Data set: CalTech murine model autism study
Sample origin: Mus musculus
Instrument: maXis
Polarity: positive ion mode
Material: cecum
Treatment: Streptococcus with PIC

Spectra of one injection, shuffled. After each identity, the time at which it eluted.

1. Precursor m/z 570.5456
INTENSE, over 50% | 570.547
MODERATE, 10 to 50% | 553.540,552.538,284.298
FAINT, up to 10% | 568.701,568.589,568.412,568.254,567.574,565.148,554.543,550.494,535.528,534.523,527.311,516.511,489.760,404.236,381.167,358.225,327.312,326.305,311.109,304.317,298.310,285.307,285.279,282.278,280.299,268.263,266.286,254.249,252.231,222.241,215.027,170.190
[M+H]+ of Cer 35:0;O3, C35H71NO4. Estimated probability 0.93. Elutes at 13.32 min.
Fragment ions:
- 570.547: C35H72NO4+ precursor
- 552.538: C35H70NO3+ (loss of H2O)
- 534.523: C35H68NO2+ (loss of 2 H2O)
- 516.511: C35H66NO+ (loss of 3 H2O)
- 326.305: C20H40NO2+
- 285.279: C18H37O2+
- 282.278: C18H36NO+
- 268.263: C17H34NO+
- 266.286: C18H36N+

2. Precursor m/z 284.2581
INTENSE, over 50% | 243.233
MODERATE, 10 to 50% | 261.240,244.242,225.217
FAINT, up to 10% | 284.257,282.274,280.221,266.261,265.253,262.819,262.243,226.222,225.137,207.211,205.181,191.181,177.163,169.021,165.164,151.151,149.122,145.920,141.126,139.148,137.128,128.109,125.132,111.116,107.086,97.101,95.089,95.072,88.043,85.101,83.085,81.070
Composition C17H34NO2+; not identified further. Estimated probability 0.95. Elutes at 9.36 min.
Fragment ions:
- 284.257: C17H34NO2+ precursor
- 243.233: C15H31O2+ (loss of C2H3N)
- 207.211: C15H27+ (loss of C2H7NO2)
- 125.132: C9H17+ (loss of C8H17NO2)
- 111.116: C8H15+ (loss of C9H19NO2)
- 85.101: C6H13+ (loss of C11H21NO2)
- 83.085: C6H11+
- 81.070: C6H9+

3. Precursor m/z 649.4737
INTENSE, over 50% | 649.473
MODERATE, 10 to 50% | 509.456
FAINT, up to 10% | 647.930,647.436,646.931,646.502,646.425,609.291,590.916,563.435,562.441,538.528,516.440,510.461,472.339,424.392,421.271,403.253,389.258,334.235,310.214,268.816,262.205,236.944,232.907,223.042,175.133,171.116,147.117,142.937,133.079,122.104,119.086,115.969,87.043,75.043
Ion C35H66N2NaO7+, likely [M+Na]+ of C35H66N2O7; structure open. Class: Carboxylic acids and derivatives. This ion alone may not settle the call. Estimated probability 0.91. Elutes at 12.45 min.
Fragment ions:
- 649.473: C35H66N2NaO7+ precursor
- 562.441: C32H61NNaO5+ (loss of C3H5NO2)
- 472.339: C27H47NNaO4+ (loss of C8H19NO3)
- 424.392: C28H51NNa+
- 421.271: C21H38N2NaO5+
- 334.235: C18H33NNaO3+
- 175.133: C9H19O3+
- 171.116: C13H15+
- 147.117: C11H15+
- 119.086: C9H11+
- 87.043: C4H7O2+
- 75.043: C3H7O2+

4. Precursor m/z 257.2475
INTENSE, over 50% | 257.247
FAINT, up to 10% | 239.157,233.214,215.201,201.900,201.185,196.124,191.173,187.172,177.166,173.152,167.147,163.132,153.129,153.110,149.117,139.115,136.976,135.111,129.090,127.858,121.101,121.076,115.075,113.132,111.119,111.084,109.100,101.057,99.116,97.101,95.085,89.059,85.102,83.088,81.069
Composition C16H33O2+; not identified further. Class: Fatty Acyls. Possibly formed in the source. Estimated probability 1.00. Elutes at 10.05 min.
Fragment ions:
- 257.247: C16H33O2+ precursor
- 215.201: C13H27O2+ (loss of C3H6)
- 201.185: C12H25O2+ (loss of C4H8)
- 173.152: C10H21O2+ (loss of C6H12)
- 129.090: C7H13O2+ (loss of C9H20)
- 121.101: C9H13+ (loss of C7H20O2)
- 115.075: C6H11O2+ (loss of C10H22)
- 113.132: C8H17+ (loss of C8H16O2)
- 99.116: C7H15+ (loss of C9H18O2)
- 97.101: C7H13+ (loss of C9H20O2)
- 95.085: C7H11+ (loss of C9H22O2)
- 85.102: C6H13+ (loss of C10H20O2)
- 81.069: C6H9+ (loss of C10H24O2)

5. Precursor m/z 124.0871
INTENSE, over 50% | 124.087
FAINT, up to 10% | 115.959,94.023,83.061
Composition C6H10N3+; not identified further. Estimated probability 0.98. Elutes at 14.15 min.
Fragment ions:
- 124.087: C6H10N3+ precursor
- 83.061: C4H7N2+ (loss of C2H3N)

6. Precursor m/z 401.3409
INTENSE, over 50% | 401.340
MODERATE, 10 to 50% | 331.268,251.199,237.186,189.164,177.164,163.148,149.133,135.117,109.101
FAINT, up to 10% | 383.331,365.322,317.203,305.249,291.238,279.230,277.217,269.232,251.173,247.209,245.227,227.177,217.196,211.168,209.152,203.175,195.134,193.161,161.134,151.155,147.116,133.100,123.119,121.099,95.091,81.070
Composition C27H45O2+; not identified further. Estimated probability 0.99. Elutes at 9.43 min.
Fragment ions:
- 401.340: C27H45O2+ precursor
- 383.331: C27H43O+ (loss of H2O)
- 365.322: C27H41+ (loss of 2 H2O)
- 305.249: C20H33O2+ (loss of C7H12)
- 279.230: C18H31O2+ (loss of C9H14)
- 277.217: C18H29O2+ (loss of C9H16)
- 251.199: C16H27O2+ (loss of C11H18)
- 245.227: C18H29+ (loss of C9H16O2)
- 237.186: C15H25O2+ (loss of C12H20)
- 217.196: C16H25+ (loss of C11H20O2)
- 211.168: C13H23O2+ (loss of C14H22)
- 189.164: C14H21+
- 177.164: C13H21+
- 163.148: C12H19+
- 149.133: C11H17+
- 147.116: C11H15+
- 135.117: C10H15+
- 133.100: C10H13+
- 109.101: C8H13+
- 81.070: C6H9+

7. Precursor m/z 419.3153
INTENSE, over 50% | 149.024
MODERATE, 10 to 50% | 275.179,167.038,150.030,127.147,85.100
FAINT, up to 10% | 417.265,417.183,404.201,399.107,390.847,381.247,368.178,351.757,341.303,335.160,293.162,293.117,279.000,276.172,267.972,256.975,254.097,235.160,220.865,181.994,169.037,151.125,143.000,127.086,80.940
Ion C26H43O4+, likely [M+H]+ of C26H42O4; structure open. Class: Benzene and substituted derivatives. Estimated probability 0.90. Elutes at 12.00 min.
Candidates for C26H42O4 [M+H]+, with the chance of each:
- Diisononyl phthalate, CC(C)CCCCCCOC(=O)c1ccccc1C(=O)OCCCCCCC(C)C, p=24%
- Octyl decyl phthalate, CCCCCCCCCCOC(=O)c1ccccc1C(=O)OCCCCCCCC, p=5%
- Dinonyl phthalate, CCCCCCCCCOC(=O)c1ccccc1C(=O)OCCCCCCCCC, p=4%
- Bis(3,5,5-trimethylhexyl) phthalate, CC(CCOC(=O)c1ccccc1C(=O)OCCC(C)CC(C)(C)C)CC(C)(C)C, p=3%
- something else, p=64%
Fragment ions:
- 149.024: C8H5O3+
- 85.100: C6H13+

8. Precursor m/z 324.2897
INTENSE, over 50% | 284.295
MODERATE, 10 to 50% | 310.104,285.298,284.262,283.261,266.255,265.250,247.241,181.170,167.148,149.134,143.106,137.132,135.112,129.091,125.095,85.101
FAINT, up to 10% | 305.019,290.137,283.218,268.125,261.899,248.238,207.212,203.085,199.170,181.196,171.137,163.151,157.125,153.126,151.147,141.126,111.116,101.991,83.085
Composition C20H38NO2+; not identified further. Estimated probability 0.93. Elutes at 10.24 min.
Fragment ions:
- 248.238: C17H30N+ (loss of C3H8O2)
- 247.241: C18H31+ (loss of C2H7NO2)
- 207.212: C15H27+ (loss of C5H11NO2)
- 199.170: C12H23O2+ (loss of C8H15N)
- 181.196: C13H25+ (loss of C7H13NO2)
- 171.137: C10H19O2+ (loss of C10H19N)
- 153.126: C10H17O+ (loss of C10H21NO)
- 143.106: C8H15O2+ (loss of C12H23N)
- 141.126: C9H17O+ (loss of C11H21NO)
- 137.132: C10H17+ (loss of C10H21NO2)
- 129.091: C7H13O2+ (loss of C13H25N)
- 125.095: C8H13O+ (loss of C12H25NO)
- 111.116: C8H15+
- 85.101: C6H13+
- 83.085: C6H11+

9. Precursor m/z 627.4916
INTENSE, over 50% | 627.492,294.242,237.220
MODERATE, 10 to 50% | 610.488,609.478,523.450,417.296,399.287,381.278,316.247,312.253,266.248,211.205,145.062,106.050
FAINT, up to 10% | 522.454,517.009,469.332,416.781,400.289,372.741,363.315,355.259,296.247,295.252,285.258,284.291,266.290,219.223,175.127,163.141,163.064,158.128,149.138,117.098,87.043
Ion C35H67N2O7+, likely [M+H]+ of C35H66N2O7; structure open. Class: Carboxylic acids and derivatives. Estimated probability 0.94. Elutes at 12.45 min.
Candidates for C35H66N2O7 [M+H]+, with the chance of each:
- NAGlySer 14:0/16:0, CCCCCCCCCCCCCC(=O)OC(CCCCCCCC)CCCCCCC(=O)NCC(=O)NC(CO)C(=O)O, p=8%
- CCCCCCCCCCCCCC(=O)OC(CCCCCCCCCCCCC)CC(=O)NCC(=O)NC(CO)C(=O)O (in silico), p=4%
- CC(C)CCCCCCCCCCC(=O)OC(CCCCCCCCCCC(C)C)CC(=O)NCC(=O)NC(CO)C(=O)O (in silico), p=4%
- something else, p=84%
Fragment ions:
- 627.492: C35H67N2O7+ precursor
- 523.450: C31H59N2O4+ (loss of C4H8O3)
- 522.454: C32H60NO4+ (loss of C3H7NO3)
- 417.296: C21H41N2O6+
- 399.287: C21H39N2O5+
- 381.278: C21H37N2O4+
- 355.259: C19H35N2O4+
- 316.247: C17H34NO4+
- 312.253: C18H34NO3+
- 294.242: C18H32NO2+
- 285.258: C21H33+
- 266.248: C17H32NO+
- 237.220: C16H29O+
- 211.205: C14H27O+
- 145.062: C5H9N2O3+
- 106.050: C3H8NO3+
- 87.043: C4H7O2+

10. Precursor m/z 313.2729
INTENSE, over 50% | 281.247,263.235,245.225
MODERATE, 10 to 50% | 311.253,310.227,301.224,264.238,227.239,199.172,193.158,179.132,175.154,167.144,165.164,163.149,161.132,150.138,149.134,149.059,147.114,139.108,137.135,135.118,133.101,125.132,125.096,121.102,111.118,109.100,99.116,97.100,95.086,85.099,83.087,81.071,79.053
Composition C19H37O3+; not identified further. Estimated probability 1.00. Elutes at 8.83 min.
Fragment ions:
- 281.247: C18H33O2+ (loss of CH4O)
- 263.235: C18H31O+ (loss of CH6O2)
- 245.225: C18H29+ (loss of CH8O3)
- 227.239: C15H31O+ (loss of C4H6O2)
- 167.144: C11H19O+ (loss of C8H18O2)
- 165.164: C12H21+ (loss of C7H16O3)
- 163.149: C12H19+ (loss of C7H18O3)
- 161.132: C12H17+ (loss of C7H20O3)
- 135.118: C10H15+ (loss of C9H22O3)
- 133.101: C10H13+ (loss of C9H24O3)
- 125.132: C9H17+ (loss of C10H20O3)
- 125.096: C8H13O+ (loss of C11H24O2)
- 121.102: C9H13+ (loss of C10H24O3)
- 111.118: C8H15+
- 109.100: C8H13+
- 99.116: C7H15+
- 97.100: C7H13+
- 95.086: C7H11+
- 81.071: C6H9+

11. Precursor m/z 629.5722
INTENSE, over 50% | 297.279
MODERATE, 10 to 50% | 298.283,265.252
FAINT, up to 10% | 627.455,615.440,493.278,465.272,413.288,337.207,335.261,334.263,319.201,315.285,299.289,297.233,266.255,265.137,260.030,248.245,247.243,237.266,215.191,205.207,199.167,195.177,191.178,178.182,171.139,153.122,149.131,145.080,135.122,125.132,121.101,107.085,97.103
Composition C38H77O6+; not identified further. Class: Fatty Acyls. Estimated probability 0.96. Elutes at 9.68 min.
Fragment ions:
- 297.279: C19H37O2+
- 265.252: C18H33O+
- 247.243: C18H31+
